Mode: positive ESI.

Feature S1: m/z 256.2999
{81.070 7 / 144.175 151 [C9H22N+] / 145.178 16 / 186.222 7 [C12H28N+ (loss of C5H10)] / 256.300 1000 [C17H38N+ (precursor)]}
Assignment: Composition C17H38N+; not identified further. Class: Organonitrogen compounds. RT = 8.1 min

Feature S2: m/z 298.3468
{81.070 19 / 83.086 20 [C6H11+] / 85.102 13 [C6H13+] / 89.060 6 / 95.086 24 / 97.102 21 [C7H13+] / 102.128 20 [C6H16N+] / 103.076 6 / 109.101 18 / 111.117 8 / 121.101 7 / 123.091 11 / 123.117 9 / 149.132 5 / 184.206 5 / 186.221 212 [C12H28N+] / 187.225 33 / 214.253 7 / 263.236 6 / 281.283 10 / 298.346 1000 [C20H44N+ (precursor)]}
Assignment: Composition C20H44N+; not identified further. RT = 8.1 min

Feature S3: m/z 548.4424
{83.086 144 [C6H11+] / 95.086 30 / 97.102 43 [C7H13+] / 123.092 34 / 149.071 217 [C8H9N2O+] / 150.075 27 / 167.081 208 [C8H11N2O2+] / 168.085 23 / 175.050 94 [C9H7N2O2+] / 207.113 39 / 231.112 31 / 245.128 37 / 259.144 34 / 265.252 23 / 273.159 23 / 309.278 63 [C20H37O2+] / 310.281 27 / 323.294 36 / 387.336 28 / 413.316 171 / 414.319 74 / 431.326 1000 [C26H43N2O3+] / 432.330 367 / 433.333 37 / 471.358 46 [C29H47N2O3+ (loss of C3H11NO)] / 472.361 41 / 513.405 57 [C32H53N2O3+ (loss of H2O + NH3)] / 514.408 27}
Assignment: Ion C32H58N3O4+, likely [M+NH4]+ of C32H54N2O4; structure open. RT = 8.3 min

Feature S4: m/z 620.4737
{81.070 173 [C6H9+] / 83.086 63 [C6H11+] / 87.044 29 / 89.060 133 / 91.058 42 / 93.070 35 / 95.016 41 / 95.086 196 [C7H11+] / 97.102 26 / 103.076 542 [C5H11O2+] / 104.079 31 / 107.086 35 / 109.101 102 [C8H13+] / 121.101 40 [C9H13+] / 123.117 47 [C9H15+] / 133.086 79 / 147.047 39 / 147.101 127 [C7H15O3+] / 149.071 41 / 193.097 42 / 209.138 31 / 307.263 1000 [C20H35O2+] / 308.266 226 / 309.278 144 [C20H37O2+] / 359.028 27 / 413.316 41 / 447.347 26 / 620.475 44 [C33H66NO9+ (precursor)]}
Assignment: Ion C33H66NO9+, likely [M+NH4]+ of C33H62O9; structure open. RT = 8.4 min.
Candidates for C33H62O9 [M+NH4]+, with the chance of each: CCCCCC=CCC=CCCCCCCCC(=O)OCCOCCOCCOCCOCCOCCOCCOC (in silico), p=13% | none of these, p=87%

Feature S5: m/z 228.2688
{81.070 7 / 83.086 15 [C6H11+] / 85.102 7 / 95.086 13 / 97.102 9 / 109.101 10 / 116.144 254 [C7H18N+] / 117.147 19 / 186.222 5 / 228.268 1000 [C15H34N+ (precursor)]}
Assignment: Composition C15H34N+; not identified further. RT = 8.4 min

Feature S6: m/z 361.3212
{106.065 59 [C7H8N+] / 108.068 68 / 123.092 1000 [C7H11N2+] / 124.076 86 [C7H10NO+] / 124.095 81 / 361.321 948 [C23H41N2O+ (precursor)]}
Assignment: Composition C23H41N2O+; not identified further. Class: Benzene and substituted derivatives. RT = 8.1 min

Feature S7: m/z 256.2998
{81.070 8 / 83.086 13 [C6H11+] / 85.102 17 [C6H13+] / 89.060 29 / 95.086 11 / 97.102 8 [C7H13+] / 103.076 21 / 109.101 6 / 117.091 6 / 144.175 147 [C9H22N+] / 145.178 16 / 186.222 6 [C12H28N+ (loss of C5H10)] / 256.299 1000 [C17H38N+ (precursor)]}
Assignment: Composition C17H38N+; not identified further. RT = 8.3 min

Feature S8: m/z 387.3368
{106.065 56 [C7H8N+] / 108.068 59 / 121.076 46 [C7H9N2+] / 123.092 1000 [C7H11N2+] / 124.076 69 [C7H10NO+] / 124.095 81 / 149.071 66 [C8H9N2O+] / 155.070 57 / 387.336 561 [C25H43N2O+ (precursor)]}
Assignment: Composition C25H43N2O+; not identified further. RT = 8.3 min

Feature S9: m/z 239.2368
{79.055 27 / 81.070 590 [C6H9+] / 82.074 40 / 83.086 359 [C6H11+] / 84.089 24 / 85.065 32 / 85.102 542 [C6H13+] / 86.105 42 / 93.070 23 / 95.086 1000 [C7H11+] / 96.089 90 / 97.102 180 [C7H13+] / 99.081 23 / 109.101 417 [C8H13+] / 110.105 40 / 111.117 29 / 123.117 128 [C9H15+] / 137.132 35}
Assignment: Composition C16H31O+; not identified further. Class: Fatty Acyls. RT = 8.2 min

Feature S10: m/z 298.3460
{81.070 14 / 83.086 19 [C6H11+] / 85.102 11 [C6H13+] / 89.060 6 / 95.086 20 / 97.102 16 [C7H13+] / 102.128 19 [C6H16N+] / 103.075 10 / 109.101 13 / 111.117 8 / 123.092 7 / 184.206 7 / 186.221 228 [C12H28N+] / 187.225 32 / 214.254 7 / 256.263 16 / 257.245 8 / 298.346 1000 [C20H44N+ (precursor)]}
Assignment: Composition C20H44N+; not identified further. Class: Organonitrogen compounds. RT = 8.5 min

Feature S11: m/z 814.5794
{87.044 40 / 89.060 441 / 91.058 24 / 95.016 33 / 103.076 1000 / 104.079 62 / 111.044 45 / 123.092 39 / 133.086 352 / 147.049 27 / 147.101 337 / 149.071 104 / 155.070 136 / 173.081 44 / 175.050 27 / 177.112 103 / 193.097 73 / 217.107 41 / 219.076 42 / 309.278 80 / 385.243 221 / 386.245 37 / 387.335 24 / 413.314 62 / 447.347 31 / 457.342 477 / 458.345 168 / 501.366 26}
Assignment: Not annotated. RT = 8.3 min

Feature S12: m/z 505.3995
{83.086 113 [C6H11+] / 89.060 23 / 103.076 41 [C5H11O2+] / 106.065 24 / 111.044 47 [C6H7O2+] / 123.092 87 [C7H11N2+] / 124.076 20 / 149.071 430 [C8H9N2O+] / 150.074 33 / 151.086 58 [C8H11N2O+] / 155.070 59 / 167.081 90 [C8H11N2O2+] / 173.081 43 [C8H13O4+] / 175.086 30 / 193.097 32 / 205.101 26 / 270.315 104 [C18H40N+] / 281.247 32 / 387.299 624 [C24H39N2O2+] / 388.303 201 / 405.311 1000 [C24H41N2O3+] / 406.314 331 / 407.317 33 / 413.316 21 / 433.283 60 / 460.390 22 / 465.240 38}
Assignment: Ion C30H53N2O4+; neutral C30H52N2O4, RDBE 6; structure open. RT = 8.2 min

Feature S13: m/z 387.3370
{106.065 55 [C7H8N+] / 108.068 63 / 121.076 52 [C7H9N2+] / 123.092 1000 [C7H11N2+] / 124.076 68 [C7H10NO+] / 124.095 85 / 149.071 71 [C8H9N2O+] / 387.336 502 [C25H43N2O+ (precursor)]}
Assignment: Composition C25H43N2O+; not identified further. RT = 8.2 min

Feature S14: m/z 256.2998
{83.086 8 [C6H11+] / 85.102 11 [C6H13+] / 89.060 13 / 95.086 8 / 97.102 6 / 103.076 10 / 144.175 149 [C9H22N+] / 145.178 17 / 186.221 7 [C12H28N+ (loss of C5H10)] / 256.299 1000 [C17H38N+ (precursor)]}
Assignment: Composition C17H38N+; not identified further. Class: Organonitrogen compounds. RT = 8.2 min

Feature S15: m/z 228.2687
{83.086 10 [C6H11+] / 95.086 5 / 116.144 247 [C7H18N+] / 117.147 18 / 144.175 7 / 186.222 5 / 228.268 1000 [C15H34N+ (precursor)]}
Assignment: Composition C15H34N+; not identified further. RT = 8.2 min

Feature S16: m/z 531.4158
{81.070 22 / 83.086 164 [C6H11+] / 95.086 25 / 97.102 43 [C7H13+] / 123.092 42 [C7H11N2+] / 149.071 237 [C8H9N2O+] / 167.081 239 [C8H11N2O2+] / 175.050 110 [C9H7N2O2+] / 193.061 25 / 217.097 22 / 231.113 29 / 245.128 39 / 259.144 33 / 263.138 22 / 265.252 25 / 273.160 23 / 287.175 23 / 305.186 23 / 333.217 29 / 347.232 24 / 361.248 27 / 375.264 22 / 387.336 32 / 413.316 161 [C26H41N2O2+] / 414.319 55 / 431.326 1000 [C26H43N2O3+] / 432.329 340 / 433.332 34}
Assignment: Ion C32H55N2O4+, likely [M+H]+ of C32H54N2O4; structure open. RT = 8.3 min

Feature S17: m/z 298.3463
{81.070 18 / 83.086 22 [C6H11+] / 85.102 20 [C6H13+] / 89.060 12 / 95.086 25 / 97.102 19 [C7H13+] / 102.128 20 [C6H16N+] / 103.076 14 / 107.086 6 / 109.101 16 / 111.117 8 / 123.092 12 / 123.117 11 / 137.133 7 / 186.185 5 / 186.222 222 [C12H28N+] / 187.225 33 / 214.252 5 / 256.263 7 / 257.247 23 / 258.250 6 / 298.346 1000 [C20H44N+ (precursor)]}
Assignment: Composition C20H44N+; not identified further. RT = 8.4 min

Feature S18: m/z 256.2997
{83.086 5 / 89.060 7 / 95.086 5 / 103.076 5 / 144.175 142 [C9H22N+] / 145.178 18 / 186.222 7 [C12H28N+ (loss of C5H10)] / 256.299 1000 [C17H38N+ (precursor)]}
Assignment: Composition C17H38N+; not identified further. RT = 8.4 min

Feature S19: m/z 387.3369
{106.065 56 [C7H8N+] / 108.068 62 / 121.076 51 [C7H9N2+] / 123.092 1000 [C7H11N2+] / 124.076 63 [C7H10NO+] / 124.095 86 / 149.071 67 [C8H9N2O+] / 387.336 470 [C25H43N2O+ (precursor)]}
Assignment: Composition C25H43N2O+; not identified further. RT = 8.3 min

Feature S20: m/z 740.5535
{81.070 28 / 83.086 43 [C6H11+] / 87.045 39 / 89.060 261 [C4H9O2+] / 91.058 24 / 95.016 33 / 95.086 35 / 97.102 26 / 103.076 365 [C5H11O2+] / 109.101 23 / 111.044 41 [C6H7O2+] / 123.092 56 / 133.086 145 [C6H13O3+] / 147.047 34 / 147.102 67 [C7H15O3+] / 149.071 45 / 155.070 121 / 173.081 50 [C8H13O4+] / 177.112 33 / 193.097 32 / 200.237 65 [C13H30N+] / 217.107 42 [C10H17O5+] / 219.076 23 / 309.278 1000 [C20H37O2+] / 310.282 232 / 387.337 29 / 447.346 22 / 723.578 27}
Assignment: Ion C38H78NO12+, likely [M+NH4]+ of C38H74O12; structure open. RT = 8.3 min

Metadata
Sample origin: Homo sapiens
Instrument: Q Exactive
Preparation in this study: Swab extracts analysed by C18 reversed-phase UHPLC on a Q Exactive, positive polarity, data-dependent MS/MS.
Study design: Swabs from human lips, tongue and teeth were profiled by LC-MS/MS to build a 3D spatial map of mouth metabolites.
Method: C18 RP-UHPLC, Q Exactive, positive mode
Material: mouth swab
Dataset: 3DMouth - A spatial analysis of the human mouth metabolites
Keywords: Human, Swab, Mouth, Teeth
MassIVE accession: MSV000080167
